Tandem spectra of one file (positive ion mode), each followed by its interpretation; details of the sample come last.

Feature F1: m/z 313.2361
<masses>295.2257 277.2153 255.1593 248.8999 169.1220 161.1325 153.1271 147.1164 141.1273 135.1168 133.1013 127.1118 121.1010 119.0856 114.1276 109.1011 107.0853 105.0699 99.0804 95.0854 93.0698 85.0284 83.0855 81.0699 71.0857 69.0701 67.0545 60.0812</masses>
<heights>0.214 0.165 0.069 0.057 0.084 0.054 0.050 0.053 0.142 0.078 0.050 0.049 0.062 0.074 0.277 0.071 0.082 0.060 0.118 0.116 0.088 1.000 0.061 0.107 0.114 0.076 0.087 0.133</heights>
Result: Tentative composition C18H33O4+. Estimated probability 0.70. tR 287 s.
Annotated peaks: m/z 295.2257 C18H31O3+ (H2O lost) | m/z 277.2153 C18H29O2+ (2 H2O lost) | m/z 255.1593 C14H23O4+ (C4H10 lost) | m/z 169.1220 C10H17O2+ (C8H16O2 lost) | m/z 161.1325 C12H17+ (C6H16O4 lost) | m/z 153.1271 C10H17O+ (C8H16O3 lost) | m/z 147.1164 C11H15+ (C7H18O4 lost) | m/z 141.1273 C9H17O+ (C9H16O3 lost) | m/z 135.1168 C10H15+ (C8H18O4 lost) | m/z 127.1118 C8H15O+ (C10H18O3 lost) | m/z 121.1010 C9H13+ (C9H20O4 lost) | m/z 119.0856 C9H11+ (C9H22O4 lost) | m/z 109.1011 C8H13+ | m/z 107.0853 C8H11+ | m/z 105.0699 C8H9+ | m/z 99.0804 C6H11O+ | m/z 95.0854 C7H11+ | m/z 93.0698 C7H9+ | m/z 85.0284 C4H5O2+ | m/z 83.0855 C6H11+ | m/z 81.0699 C6H9+ | m/z 71.0857 C5H11+ | m/z 69.0701 C5H9+ | m/z 67.0545 C5H7+

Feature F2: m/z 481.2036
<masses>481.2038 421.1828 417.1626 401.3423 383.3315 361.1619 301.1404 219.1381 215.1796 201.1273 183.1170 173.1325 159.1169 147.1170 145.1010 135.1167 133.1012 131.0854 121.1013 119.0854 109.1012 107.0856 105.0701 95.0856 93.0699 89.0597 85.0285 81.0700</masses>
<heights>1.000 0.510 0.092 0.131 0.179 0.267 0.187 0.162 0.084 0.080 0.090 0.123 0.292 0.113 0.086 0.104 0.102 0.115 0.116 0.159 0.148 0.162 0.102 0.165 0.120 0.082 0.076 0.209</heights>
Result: Likely formula C22H34O10 ([M+Na]+, ion C22H34NaO10+). Estimated probability 0.96. tR 292 s.
Annotated peaks: m/z 481.2038 precursor | m/z 421.1828 C20H30NaO8+ (C2H4O2 lost) | m/z 361.1619 C18H26NaO6+ (C4H8O4 lost) | m/z 301.1404 C16H22NaO4+ (C6H12O6 lost) | m/z 219.1381 C14H19O2+ | m/z 215.1796 C16H23+ | m/z 201.1273 C14H17O+ | m/z 183.1170 C14H15+ | m/z 173.1325 C13H17+ | m/z 159.1169 C12H15+ | m/z 147.1170 C11H15+ | m/z 145.1010 C11H13+ | m/z 135.1167 C10H15+ | m/z 131.0854 C10H11+ | m/z 121.1013 C9H13+ | m/z 119.0854 C9H11+ | m/z 109.1012 C8H13+ | m/z 107.0856 C8H11+ | m/z 105.0701 C8H9+ | m/z 95.0856 C7H11+ | m/z 93.0699 C7H9+ | m/z 89.0597 C4H9O2+ | m/z 85.0285 C4H5O2+ | m/z 81.0700 C6H9+

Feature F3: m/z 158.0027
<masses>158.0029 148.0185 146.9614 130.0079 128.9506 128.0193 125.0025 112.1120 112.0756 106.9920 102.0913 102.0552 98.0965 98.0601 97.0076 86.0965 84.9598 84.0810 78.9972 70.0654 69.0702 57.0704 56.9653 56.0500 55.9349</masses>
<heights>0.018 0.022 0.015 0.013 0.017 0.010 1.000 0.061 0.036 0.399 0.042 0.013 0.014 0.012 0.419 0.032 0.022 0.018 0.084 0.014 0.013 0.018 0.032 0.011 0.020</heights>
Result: Unassigned. tR 298 s.

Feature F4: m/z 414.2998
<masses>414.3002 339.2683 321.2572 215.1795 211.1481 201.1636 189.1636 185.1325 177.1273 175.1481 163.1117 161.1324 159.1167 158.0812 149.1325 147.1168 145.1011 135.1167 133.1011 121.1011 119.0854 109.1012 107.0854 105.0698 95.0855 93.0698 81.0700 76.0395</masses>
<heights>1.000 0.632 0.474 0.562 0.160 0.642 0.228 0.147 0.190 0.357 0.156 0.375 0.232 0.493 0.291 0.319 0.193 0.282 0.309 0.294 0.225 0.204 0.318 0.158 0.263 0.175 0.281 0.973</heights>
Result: Composition C26H40NO3+; not identified further. Class: Steroids and steroid derivatives. May be an in-source fragment. Estimated probability 1.00. tR 301 s.
Annotated peaks: m/z 414.3002 precursor | m/z 339.2683 C24H35O+ (C2H5NO2 lost) | m/z 321.2572 C24H33+ (C2H7NO3 lost) | m/z 215.1795 C16H23+ (C10H17NO3 lost) | m/z 211.1481 C16H19+ | m/z 201.1636 C15H21+ | m/z 189.1636 C14H21+ | m/z 185.1325 C14H17+ | m/z 177.1273 C12H17O+ | m/z 175.1481 C13H19+ | m/z 163.1117 C11H15O+ | m/z 161.1324 C12H17+ | m/z 159.1167 C12H15+ | m/z 158.0812 C7H12NO3+ | m/z 149.1325 C11H17+ | m/z 147.1168 C11H15+ | m/z 145.1011 C11H13+ | m/z 135.1167 C10H15+ | m/z 121.1011 C9H13+ | m/z 119.0854 C9H11+ | m/z 109.1012 C8H13+ | m/z 107.0854 C8H11+ | m/z 105.0698 C8H9+ | m/z 95.0855 C7H11+ | m/z 93.0698 C7H9+ | m/z 81.0700 C6H9+ | m/z 76.0395 C2H6NO2+

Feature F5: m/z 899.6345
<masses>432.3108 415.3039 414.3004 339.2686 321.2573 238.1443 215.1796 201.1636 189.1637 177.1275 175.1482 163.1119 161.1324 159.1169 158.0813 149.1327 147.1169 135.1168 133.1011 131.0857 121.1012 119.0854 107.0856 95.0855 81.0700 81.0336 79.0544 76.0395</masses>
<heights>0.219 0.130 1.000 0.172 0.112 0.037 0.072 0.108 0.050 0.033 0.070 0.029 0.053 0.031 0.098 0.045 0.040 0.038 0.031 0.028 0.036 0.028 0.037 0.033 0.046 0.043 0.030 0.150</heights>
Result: Composition C52H87N2O10+; not identified further. Estimated probability 1.00. tR 302 s.
Annotated peaks: m/z 432.3108 C26H42NO4+ | m/z 414.3004 C26H40NO3+ | m/z 339.2686 C24H35O+ | m/z 321.2573 C24H33+ | m/z 215.1796 C16H23+ | m/z 201.1636 C15H21+ | m/z 189.1637 C14H21+ | m/z 175.1482 C13H19+ | m/z 161.1324 C12H17+ | m/z 158.0813 C7H12NO3+ | m/z 149.1327 C11H17+ | m/z 81.0700 C6H9+ | m/z 81.0336 C5H5O+ | m/z 76.0395 C2H6NO2+
Ranked candidates for C26H43NO5 [2M+H]+: glycodeoxycholic acid, CC(CCC(=O)NCC(=O)O)C1CCC2C3CCC4CC(O)CCC4(C)C3CC(O)C12C: 30% | Glycoursodeoxycholic acid, CC(CCC(=O)NCC(=O)O)C1CCC2C3C(O)CC4CC(O)CCC4(C)C3CCC12C: 29% | Glycohyodeoxycholic acid, CC(CCC(=O)NCC(=O)O)C1CCC2C3CC(O)C4CC(O)CCC4(C)C3CCC12C: 4% | something else: 37%

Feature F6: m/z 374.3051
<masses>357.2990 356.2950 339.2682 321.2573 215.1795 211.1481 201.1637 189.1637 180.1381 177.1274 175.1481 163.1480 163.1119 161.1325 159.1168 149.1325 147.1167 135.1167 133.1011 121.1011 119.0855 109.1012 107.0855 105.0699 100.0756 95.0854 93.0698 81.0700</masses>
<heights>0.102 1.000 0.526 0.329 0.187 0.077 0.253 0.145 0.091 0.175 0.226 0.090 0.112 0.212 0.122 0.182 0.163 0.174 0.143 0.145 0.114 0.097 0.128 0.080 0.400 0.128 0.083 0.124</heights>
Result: Level 3: related to the [M+H-H2O]+ ion of ChenoDeoxyCholic acid, CC(CCC(=O)O)C1CCC2C3C(O)CC4CC(O)CCC4(C)C3CCC12C, with +HN -O (-0.9840 Da). That gives C24H40NO2+. Reads as O replaced by NH (such as acid to amide). The link is tentative. tR 307 s.
Annotated peaks: m/z 356.2950 C24H38NO+ (H2O lost) | m/z 339.2682 C24H35O+ (H2O + NH3 lost) | m/z 321.2573 C24H33+ (2 H2O + NH3 lost) | m/z 215.1795 C16H23+ (C8H17NO2 lost) | m/z 201.1637 C15H21+ (C9H19NO2 lost) | m/z 189.1637 C14H21+ (C10H19NO2 lost) | m/z 180.1381 C11H18NO+ (C13H22O lost) | m/z 177.1274 C12H17O+ (C12H23NO lost) | m/z 175.1481 C13H19+ (C11H21NO2 lost) | m/z 163.1480 C12H19+ | m/z 163.1119 C11H15O+ | m/z 161.1325 C12H17+ | m/z 159.1168 C12H15+ | m/z 149.1325 C11H17+ | m/z 147.1167 C11H15+ | m/z 135.1167 C10H15+ | m/z 121.1011 C9H13+ | m/z 119.0855 C9H11+ | m/z 109.1012 C8H13+ | m/z 107.0855 C8H11+ | m/z 105.0699 C8H9+ | m/z 100.0756 C5H10NO+ | m/z 95.0854 C7H11+ | m/z 93.0698 C7H9+ | m/z 81.0700 C6H9+

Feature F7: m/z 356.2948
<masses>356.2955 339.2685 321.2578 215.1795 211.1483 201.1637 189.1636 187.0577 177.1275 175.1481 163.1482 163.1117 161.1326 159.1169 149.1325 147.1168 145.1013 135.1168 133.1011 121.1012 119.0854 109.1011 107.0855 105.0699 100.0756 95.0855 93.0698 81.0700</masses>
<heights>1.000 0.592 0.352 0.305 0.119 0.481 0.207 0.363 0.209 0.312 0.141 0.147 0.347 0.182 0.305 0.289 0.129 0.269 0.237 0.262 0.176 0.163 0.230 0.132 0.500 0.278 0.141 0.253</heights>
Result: Composition C24H38NO+; not identified further. Class: Steroids and steroid derivatives. Estimated probability 0.99. Possibly an in-source product of F6. tR 307 s.
Annotated peaks: m/z 356.2955 precursor | m/z 339.2685 C24H35O+ (NH3 lost) | m/z 321.2578 C24H33+ (H2O + NH3 lost) | m/z 215.1795 C16H23+ (C8H15NO lost) | m/z 211.1483 C16H19+ (C8H19NO lost) | m/z 201.1637 C15H21+ (C9H17NO lost) | m/z 189.1636 C14H21+ (C10H17NO lost) | m/z 177.1275 C12H17O+ (C12H21N lost) | m/z 175.1481 C13H19+ (C11H19NO lost) | m/z 163.1482 C12H19+ (C12H19NO lost) | m/z 163.1117 C11H15O+ (C13H23N lost) | m/z 161.1326 C12H17+ (C12H21NO lost) | m/z 159.1169 C12H15+ (C12H23NO lost) | m/z 149.1325 C11H17+ | m/z 147.1168 C11H15+ | m/z 145.1013 C11H13+ | m/z 135.1168 C10H15+ | m/z 121.1012 C9H13+ | m/z 119.0854 C9H11+ | m/z 109.1011 C8H13+ | m/z 107.0855 C8H11+ | m/z 105.0699 C8H9+ | m/z 100.0756 C5H10NO+ | m/z 95.0855 C7H11+ | m/z 93.0698 C7H9+ | m/z 81.0700 C6H9+

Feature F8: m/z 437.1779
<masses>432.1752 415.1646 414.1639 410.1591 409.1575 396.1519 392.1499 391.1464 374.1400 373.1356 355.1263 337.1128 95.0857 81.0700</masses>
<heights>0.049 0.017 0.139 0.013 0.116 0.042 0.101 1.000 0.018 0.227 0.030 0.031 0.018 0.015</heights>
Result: Unknown. tR 310 s.

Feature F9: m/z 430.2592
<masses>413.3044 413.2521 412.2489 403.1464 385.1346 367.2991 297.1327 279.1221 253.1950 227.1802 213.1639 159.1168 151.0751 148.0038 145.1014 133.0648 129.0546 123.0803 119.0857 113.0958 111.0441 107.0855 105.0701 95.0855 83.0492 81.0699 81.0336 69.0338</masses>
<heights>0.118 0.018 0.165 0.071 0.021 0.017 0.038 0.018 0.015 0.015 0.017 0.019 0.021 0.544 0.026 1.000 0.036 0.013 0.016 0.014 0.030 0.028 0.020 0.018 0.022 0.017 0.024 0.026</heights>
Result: Unknown. tR 311 s.

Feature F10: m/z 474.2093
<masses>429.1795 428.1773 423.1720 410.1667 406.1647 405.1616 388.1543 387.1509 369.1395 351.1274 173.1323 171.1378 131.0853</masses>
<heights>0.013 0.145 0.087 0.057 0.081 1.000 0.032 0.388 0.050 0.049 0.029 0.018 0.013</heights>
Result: Unknown. tR 322 s.

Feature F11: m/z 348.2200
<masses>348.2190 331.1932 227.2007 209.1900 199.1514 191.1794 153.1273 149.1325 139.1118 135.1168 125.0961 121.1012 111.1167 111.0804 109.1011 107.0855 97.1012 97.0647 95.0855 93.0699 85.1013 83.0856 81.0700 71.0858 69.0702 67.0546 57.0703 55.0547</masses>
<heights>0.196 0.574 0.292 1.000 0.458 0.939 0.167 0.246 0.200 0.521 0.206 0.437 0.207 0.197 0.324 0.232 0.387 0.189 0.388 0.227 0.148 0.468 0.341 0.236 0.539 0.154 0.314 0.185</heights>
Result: Composition C17H34NO4S+; not identified further. Estimated probability 0.99. tR 325 s.
Annotated peaks: m/z 348.2190 precursor | m/z 331.1932 C17H31O4S+ (NH3 lost) | m/z 227.2007 C14H27O2+ (C3H7NO2S lost) | m/z 209.1900 C14H25O+ (C3H9NO3S lost) | m/z 199.1514 C12H23S+ (C5H11NO4 lost) | m/z 191.1794 C14H23+ (C3H11NO4S lost) | m/z 153.1273 C10H17O+ (C7H17NO3S lost) | m/z 149.1325 C11H17+ (C6H17NO4S lost) | m/z 139.1118 C9H15O+ | m/z 135.1168 C10H15+ | m/z 125.0961 C8H13O+ | m/z 121.1012 C9H13+ | m/z 111.1167 C8H15+ | m/z 111.0804 C7H11O+ | m/z 109.1011 C8H13+ | m/z 107.0855 C8H11+ | m/z 97.1012 C7H13+ | m/z 97.0647 C6H9O+ | m/z 95.0855 C7H11+ | m/z 93.0699 C7H9+ | m/z 85.1013 C6H13+ | m/z 83.0856 C6H11+ | m/z 81.0700 C6H9+ | m/z 71.0858 C5H11+ | m/z 69.0702 C5H9+ | m/z 67.0546 C5H7+ | m/z 57.0703 C4H9+ | m/z 55.0547 C4H7+

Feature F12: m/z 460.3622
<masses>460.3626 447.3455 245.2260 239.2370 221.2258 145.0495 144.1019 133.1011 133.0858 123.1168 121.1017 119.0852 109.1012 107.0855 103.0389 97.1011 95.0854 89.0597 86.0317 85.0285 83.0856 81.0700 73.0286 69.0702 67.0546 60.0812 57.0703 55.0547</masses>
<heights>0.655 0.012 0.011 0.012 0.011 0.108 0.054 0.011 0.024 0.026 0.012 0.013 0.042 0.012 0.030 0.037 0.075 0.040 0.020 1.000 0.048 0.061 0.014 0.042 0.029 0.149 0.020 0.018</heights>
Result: acylcarnitine; CAR 18:0;O2; C25H49NO6; [M+H]+. tR 340 s.
Annotated peaks: m/z 460.3626 precursor | m/z 145.0495 C6H9O4+ | m/z 144.1019 C7H14NO2+ | m/z 109.1012 C8H13+ | m/z 95.0854 C7H11+ | m/z 85.0285 C4H5O2+ | m/z 83.0856 C6H11+ | m/z 81.0700 C6H9+ | m/z 69.0702 C5H9+ | m/z 60.0812 C3H10N+

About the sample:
Sample origin: Homo sapiens
Mass spectrometer: Q Exactive
Study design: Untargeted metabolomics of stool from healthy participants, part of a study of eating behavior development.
Extract: ethanol-water (9:1)
Clinical group: healthy
Method: C18 RP-UHPLC, Q Exactive, positive mode
Material: stool
Data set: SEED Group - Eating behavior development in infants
Tags: Metabolomics
